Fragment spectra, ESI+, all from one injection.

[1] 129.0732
87.026:100 C4H7S+ (C3H6 lost); 95.085:46 C7H11+ (H2S lost); 129.073:26 C7H13S+ precursor; 69.070:18 C5H9+ (C2H4S lost); 67.055:17 C5H7+ (C2H6S lost); 73.011:12 C3H5S+ (C4H8 lost); 55.055:4 C4H7+ (C3H6S lost); 93.070:4
Best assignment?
Ion formula C7H13S+; adduct and structure open. (p = 1.00). Eluted at 88 s.

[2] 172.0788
95.085:100 C7H11+ (CH3NOS lost); 73.011:73 C3H5S+ (C5H9NO lost); 67.055:14 C5H7+; 87.026:12 C4H7S+ (C4H7NO lost); 129.073:12 C7H13S+ (HNCO lost); 148.977:6; 93.070:4 C7H9+ (CH5NOS lost); 69.070:4; 155.118:3
Which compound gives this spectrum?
Ion formula C8H14NOS+; adduct and structure open. (p = 0.98). Eluted at 89 s.

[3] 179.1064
179.106:100 C11H15O2+ precursor; 133.101:79 C10H13+ (CH2O2 lost); 161.096:78 C11H13O+ (H2O lost); 71.049:57 C4H7O+; 107.049:50 C7H7O+ (C4H8O lost); 119.085:48 C9H11+ (C2H4O2 lost); 105.070:41 C8H9+ (C3H6O2 lost); 151.112:31 C10H15O+ (CO lost); 109.064:27 C7H9O+ (C4H6O lost); 56.965:25; 95.049:22 C6H7O+ (C5H8O lost); 91.054:21 C7H7+ (C4H8O2 lost); 137.096:19 C9H13O+ (C2H2O lost); 143.086:19 C11H11+ (2 H2O lost); 147.044:19; 109.101:18 C8H13+ (C3H2O2 lost); 121.101:18 C9H13+ (C2H2O2 lost); 161.132:17; 107.086:17 C8H11+ (C3H4O2 lost); 55.018:16 C3H3O+; 121.065:16 C8H9O+ (C3H6O lost); 93.070:14 C7H9+ (C4H6O2 lost); 169.053:14; 151.075:13 C9H11O2+ (C2H4 lost); 119.049:11 C8H7O+ (C3H8O lost); 123.080:11 C8H11O+ (C3H4O lost); 81.070:10 C6H9+ (C5H6O2 lost); 95.085:10 C7H11+ (C4H4O2 lost); 79.054:9 C6H7+; 137.059:9 C8H9O2+ (C3H6 lost); 133.065:9 C9H9O+ (C2H6O lost); 83.049:9 C5H7O+ (C6H8O lost); 128.062:8 C10H8+•; 67.054:7 C5H7+; 161.060:7; 69.034:7 C4H5O+
Which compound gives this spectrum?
Likely formula C11H14O2 ([M+H]+, ion C11H15O2+). (p = 0.74). Eluted at 92 s.
Candidates, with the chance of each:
- Loliolide, CC1(C)CC(O)CC2(C)OC(=O)C=C12 as [M+H-H2O]+, p=0.19
- 4a,7-dimethyl-6,8a-dihydro-5H-chromen-2-one, CC1=CC2OC(=O)C=CC2(C)CC1 as [M+H]+, p=0.04
- not listed, p=0.77

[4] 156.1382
139.112:100 C9H15O+ (NH3 lost); 156.138:54 C9H18NO+ precursor; 83.049:42 C5H7O+ (C4H11N lost); 100.047:42; 99.044:29; 93.070:28 C7H9+ (C2H9NO lost); 97.065:27 C6H9O+ (C3H9N lost); 95.085:23 C7H11+ (C2H7NO lost); 69.070:19 C5H9+ (C4H9NO lost); 86.097:16 C5H12N+ (C4H6O lost); 138.128:16 C9H16N+ (H2O lost); 98.068:16; 79.054:16 C6H7+ (C3H11NO lost); 55.055:15 C4H7+; 69.034:14 C4H5O+ (C5H13N lost); 71.049:14 C4H7O+ (C5H11N lost); 67.055:11 C5H7+ (C4H11NO lost); 121.101:10 C9H13+ (H2O + NH3 lost); 81.070:10 C6H9+ (C3H9NO lost); 96.089:8; 57.034:7 C3H5O+ (C6H13N lost); 138.099:7; 72.053:6; 94.073:6; 68.058:6; 68.050:6 C4H6N+ (C5H12O lost); 128.143:6 C8H18N+ (CO lost); 114.128:5 C7H16N+ (C2H2O lost); 105.070:4; 96.053:4; 112.083:4; 101.006:4; 55.018:3; 72.914:3; 144.965:3; 57.070:3
Which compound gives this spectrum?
Ion formula C9H18NO+; adduct and structure open. (p = 0.99). Eluted at 93 s.

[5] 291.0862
139.039:100 C7H7O3+; 123.044:56 C7H7O2+; 147.044:21 C9H7O2+; 165.054:17 C9H9O3+; 207.065:10 C11H11O4+ (C4H4O2 lost); 161.059:5 C10H9O2+; 291.086:5 C15H15O6+ precursor; 179.070:3 C10H11O3+
Identity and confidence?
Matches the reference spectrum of epicatechin. Formula C15H14O6, ion [M+H]+, structure Oc1cc(O)c2c(c1)OC(c1ccc(O)c(O)c1)C(O)C2. The spectrum does not separate it from 3`,4,4`,5,7-Pentahydroxyflavan (Oc1cc(O)c2c(c1)OC(c1ccc(O)c(O)c1)CC2O). Eluted at 95 s.

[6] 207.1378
207.138:100 C13H19O2+ precursor; 149.096:76 C10H13O+ (C3H6O lost); 165.128:14 C11H17O+ (C2H2O lost); 189.128:12 C13H17O+ (H2O lost); 147.117:12 C11H15+ (C2H4O2 lost); 107.085:12 C8H11+; 161.096:11 C11H13O+ (C2H6O lost); 123.080:9 C8H11O+ (C5H8O lost); 121.101:8 C9H13+ (C4H6O2 lost); 93.070:8 C7H9+; 119.085:8 C9H11+ (C4H8O2 lost); 109.064:8 C7H9O+ (C6H10O lost); 161.132:7 C12H17+ (CH2O2 lost); 147.080:7 C10H11O+ (C3H8O lost); 165.091:6 C10H13O2+ (C3H6 lost); 99.044:6 C5H7O2+; 83.049:6 C5H7O+; 105.070:6 C8H9+; 71.049:6 C4H7O+; 137.096:5 C9H13O+ (C4H6O lost); 91.054:5 C7H7+; 121.065:5 C8H9O+ (C5H10O lost); 145.101:5 C11H13+ (C2H6O2 lost); 95.085:4 C7H11+; 133.101:4 C10H13+ (C3H6O2 lost); 131.085:4 C10H11+ (C3H8O2 lost); 171.116:4 C13H15+ (2 H2O lost); 95.049:4 C6H7O+; 69.034:3 C4H5O+; 179.106:3 C11H15O2+ (C2H4 lost); 123.116:3; 81.070:3; 137.060:2
Which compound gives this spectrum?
Likely formula C13H18O2 ([M+H]+, ion C13H19O2+). (p = 0.78). Eluted at 95 s.
Candidates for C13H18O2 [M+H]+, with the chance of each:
- 4-Oxo-b-ionone, CC(=O)C=CC1=C(C)C(=O)CCC1(C)C, p=0.07
- CC1=CCC2(O1)C(C)=CC(=O)CC2(C)C, p=0.06
- 3,5,5-trimethyl-4-[(E)-3-oxobut-1-enyl]cyclohex-3-en-1-one, CC(=O)C=CC1=C(C)CC(=O)CC1(C)C, p=0.05
- not listed, p=0.82

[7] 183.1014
99.044:100 C5H7O2+ (C5H8O lost); 183.101:49 C10H15O3+ precursor; 155.106:21 C9H15O2+ (CO lost); 165.091:21 C10H13O2+ (H2O lost); 123.080:20 C8H11O+ (C2H4O2 lost); 127.075:20; 125.060:18 C7H9O2+ (C3H6O lost); 137.096:14 C9H13O+ (CH2O2 lost); 71.049:12 C4H7O+; 95.085:10; 141.091:8 C8H13O2+ (C2H2O lost); 97.065:7; 93.070:6; 147.080:6; 119.085:5; 81.070:5; 95.049:3; 109.101:3 C8H13+ (C2H2O3 lost); 109.065:3
What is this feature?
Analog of 4-Hydroxy-6-methyl-2-pyrone (Cc1cc(O)cc(=O)o1); mass difference +56.0626, +C4H8. Likely C10H14O3, observed as [M+H]+. Treat the relationship as a lead only. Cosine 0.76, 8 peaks. Eluted at 96 s.

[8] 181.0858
181.085:100 C10H13O3+ precursor; 135.080:67 C9H11O+ (CH2O2 lost); 163.075:47 C10H11O2+ (H2O lost); 99.044:43 C5H7O2+ (C5H6O lost); 171.065:42; 93.070:34 C7H9+ (C3H4O3 lost); 95.049:33 C6H7O+ (C4H6O2 lost); 83.049:28 C5H7O+ (C5H6O2 lost); 121.065:28 C8H9O+ (C2H4O2 lost); 65.039:24 C5H5+; 163.112:22; 107.085:21 C8H11+ (C2H2O3 lost); 97.065:20 C6H9O+ (C4H4O2 lost); 121.101:19; 139.131:16; 111.080:16 C7H11O+ (C3H2O2 lost); 139.075:15 C8H11O2+ (C2H2O lost); 83.061:15; 125.060:14 C7H9O2+ (C3H4O lost); 85.028:14 C4H5O2+ (C6H8O lost); 71.086:14; 153.091:14 C9H13O2+ (CO lost); 67.054:13 C5H7+; 123.044:12 C7H7O2+ (C3H6O lost); 111.044:12 C6H7O2+ (C4H6O lost); 79.054:12 C6H7+; 71.049:11 C4H7O+; 123.080:10 C8H11O+ (C2H2O2 lost); 109.101:10 C8H13+ (C2O3 lost); 82.041:9; 95.085:9 C7H11+ (C3H2O3 lost); 117.070:9 C9H9+ (CH2O2 + H2O lost); 142.026:9; 138.031:9 C7H6O3+•; 110.036:9 C6H6O2+•; 91.054:8 C7H7+ (C3H6O3 lost)
What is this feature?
Ion formula C10H13O3+; adduct and structure open. (p = 1.00). Eluted at 96 s.

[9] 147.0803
147.080:100 C10H11O+ precursor; 119.085:93 C9H11+ (CO lost); 91.054:29 C7H7+ (C3H4O lost); 129.070:15 C10H9+ (H2O lost); 105.070:13 C8H9+ (C2H2O lost); 117.070:10 C9H9+ (CH2O lost); 124.015:9; 119.049:6 C8H7O+ (C2H4 lost); 55.018:5 C3H3O+ (C7H8 lost); 132.057:4; 123.964:3
Annotation?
Ion formula C10H11O+; adduct and structure open. (p = 1.00). Eluted at 99 s.

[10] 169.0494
109.065:100; 141.054:93 C7H9O3+ (CO lost); 111.044:58 C6H7O2+ (C2H2O2 lost); 169.049:45 C8H9O4+ precursor; 109.028:42 C6H5O2+ (C2H4O2 lost); 123.080:32; 151.075:28; 126.031:18 C6H6O3+•; 81.070:9 C6H9+ (C2O4 lost); 81.034:7 C5H5O+ (C3H4O3 lost); 111.008:6 C5H3O3+ (C3H6O lost); 107.085:5; 83.049:5 C5H7O+ (C3H2O3 lost); 99.044:5 C5H7O2+ (C3H2O2 lost); 71.049:4 C4H7O+ (C4H2O3 lost); 141.091:4; 105.070:4; 95.085:4; 154.026:4
What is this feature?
Ion formula C8H9O4+; adduct and structure open. (p = 1.00). Eluted at 99 s.

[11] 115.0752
69.070:100 C5H9+ (CH2O2 lost); 55.935:56; 73.065:20 C4H9O+ (C2H2O lost); 72.937:16; 97.065:11 C6H9O+ (H2O lost); 73.938:11; 55.055:10 C4H7+ (C2H4O2 lost); 90.948:9; 115.075:8 C6H11O2+ precursor; 56.965:7; 91.948:7; 74.938:4; 108.958:4; 92.948:4; 88.968:3
Best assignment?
Likely formula C6H10O2 ([M+H]+, ion C6H11O2+). Likely class: Lactones. (p = 0.97). Eluted at 99 s.
Candidates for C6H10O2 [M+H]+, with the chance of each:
- Caprolactone, O=C1CCCCCO1, p=0.26
- not listed, p=0.74

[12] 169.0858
141.054:100 C7H9O3+ (C2H4 lost); 109.065:70 C7H9O+ (C2H4O2 lost); 111.044:42 C6H7O2+ (C3H6O lost); 109.028:41 C6H5O2+ (C3H8O lost); 126.031:24 C6H6O3+•; 123.080:19 C8H11O+ (CH2O2 lost); 151.075:19 C9H11O2+ (H2O lost); 81.034:8 C5H5O+ (C4H8O2 lost); 169.087:8 C9H13O3+ precursor; 81.070:6 C6H9+ (C3H4O3 lost); 99.044:5 C5H7O2+ (C4H6O lost); 107.085:5 C8H11+ (CH2O3 lost); 111.007:4 C5H3O3+ (C4H10 lost); 151.039:4; 95.085:4; 141.091:3; 154.026:3
Which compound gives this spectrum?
Ion formula C9H13O3+; adduct and structure open. (p = 1.00). Eluted at 102 s.

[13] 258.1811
258.181:100 C12H24N3O3+ precursor; 60.056:40; 222.160:19 C12H20N3O+ (2 H2O lost); 136.087:14 C7H10N3+; 240.170:11 C12H22N3O2+ (H2O lost); 180.138:7 C11H18NO+ (CH6N2O2 lost); 86.071:6 C3H8N3+; 100.087:6 C4H10N3+; 181.122:5 C11H17O2+ (CH7N3O lost); 141.091:4 C8H13O2+; 95.049:3 C6H7O+; 155.106:3 C9H15O2+; 226.154:3 C11H20N3O2+ (CH4O lost); 204.150:3 C12H18N3+ (3 H2O lost); 149.095:2 C10H13O+; 120.902:2; 198.149:2 C11H20NO2+ (CH4N2O lost); 163.111:2 C11H15O+ (CH9N3O2 lost); 94.065:2 C6H8N+; 107.085:2 C8H11+; 83.085:2 C6H11+; 166.122:2 C10H16NO+ (C2H8N2O2 lost); 251.780:2; 154.097:2 C7H12N3O+; 184.103:2; 147.895:2; 163.166:2; 95.085:2 C7H11+; 137.096:2 C9H13O+
Best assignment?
Ion formula probably C12H24N3O3+. (p = 0.64). Eluted at 103 s.

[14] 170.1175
152.107:100 C9H14NO+ (H2O lost); 170.116:84 C9H16NO2+ precursor; 93.070:62 C7H9+ (C2H7NO2 lost); 142.058:62; 100.112:34 C6H14N+ (C3H2O2 lost); 135.080:31 C9H11O+ (H2O + NH3 lost); 110.068:30; 112.047:25; 152.118:25; 107.086:20 C8H11+ (CH5NO2 lost); 124.083:19; 110.032:19; 155.034:17; 96.055:17; 60.056:16; 109.028:16; 128.106:15 C7H14NO+ (C2H2O lost); 98.060:14 C5H8NO+ (C4H8O lost); 109.065:12 C7H9O+ (C2H7NO lost); 153.037:11; 56.050:11 C3H6N+; 111.080:10 C7H11O+ (C2H5NO lost); 109.101:10 C8H13+ (CH3NO2 lost); 83.086:10 C6H11+ (C3H5NO2 lost); 111.044:9 C6H7O2+ (C3H9N lost); 153.091:9 C9H13O2+ (NH3 lost); 91.054:9 C7H7+ (C2H9NO2 lost); 124.112:8 C8H14N+ (CH2O2 lost); 96.089:7; 84.045:7 C4H6NO+ (C5H10O lost); 91.909:7; 55.018:5 C3H3O+
Which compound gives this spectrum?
Ion formula C9H16NO2+; adduct and structure open. (p = 0.99). Eluted at 104 s.

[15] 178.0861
178.086:100 C10H12NO2+ precursor; 160.076:74 C10H10NO+ (H2O lost); 134.096:16 C9H12N+ (CO2 lost); 119.049:14 C8H7O+ (C2H5NO lost); 132.081:12 C9H10N+ (CH2O2 lost); 172.952:11; 120.044:10 C7H6NO+ (C3H6O lost); 58.066:7 C3H8N+; 117.057:6; 147.044:5 C9H7O2+ (CH5N lost); 91.054:4 C7H7+ (C3H5NO2 lost); 56.965:3
Best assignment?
Ion formula C10H12NO2+; adduct and structure open. (p = 0.99). Eluted at 104 s.

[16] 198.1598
138.128:100 C9H16N+ (CH4N2O lost); 139.112:71 C9H15O+ (CH5N3 lost); 60.056:67; 156.138:45 C9H18NO+ (CH2N2 lost); 198.161:35 C10H20N3O+ precursor; 180.149:19 C10H18N3+ (H2O lost); 71.086:18 C5H11+; 83.060:16 C4H7N2+; 181.133:12 C10H17N2O+ (NH3 lost); 83.049:11 C5H7O+; 99.080:10 C6H11O+ (C4H9N3 lost); 93.070:8 C7H9+; 79.054:5 C6H7+; 97.065:5 C6H9O+; 100.050:5 C3H6N3O+ (C7H14 lost); 69.070:5 C5H9+; 68.050:5 C4H6N+; 121.101:4; 69.034:4; 95.085:3
What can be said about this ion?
Ion formula C10H20N3O+; adduct and structure open. (p = 0.98). Eluted at 110 s.

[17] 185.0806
153.054:100 C8H9O3+ (CH4O lost); 125.060:45 C7H9O2+ (C2H4O2 lost); 185.080:31 C9H13O4+ precursor; 154.062:30 C8H10O3+•; 110.036:8; 170.057:6; 139.039:5 C7H7O3+ (C2H6O lost)
What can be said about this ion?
Putatively 3,4,5-Trimethoxyphenol (C9H12O4, [M+H]+): COc1cc(O)cc(OC)c1OC No standard was run, so an isomer is possible. Eluted at 110 s.

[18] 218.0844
95.085:100 C7H11+; 218.084:79 C9H16NO3S+ precursor; 129.073:73 C7H13S+ (C2H3NO3 lost); 87.026:41 C4H7S+; 115.057:20 C6H11S+; 123.080:15 C8H11O+ (CH5NO2S lost); 81.070:13 C6H9+; 67.054:7 C5H7+; 73.011:5 C3H5S+; 69.070:5 C5H9+; 55.055:4 C4H7+; 100.050:4; 78.001:4; 200.138:4; 157.068:3
Annotation?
Ion formula C9H16NO3S+; adduct and structure open. (p = 0.99). Eluted at 111 s.

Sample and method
Source given for the study: environmental samples
Mass spectrometer: Q Exactive
Study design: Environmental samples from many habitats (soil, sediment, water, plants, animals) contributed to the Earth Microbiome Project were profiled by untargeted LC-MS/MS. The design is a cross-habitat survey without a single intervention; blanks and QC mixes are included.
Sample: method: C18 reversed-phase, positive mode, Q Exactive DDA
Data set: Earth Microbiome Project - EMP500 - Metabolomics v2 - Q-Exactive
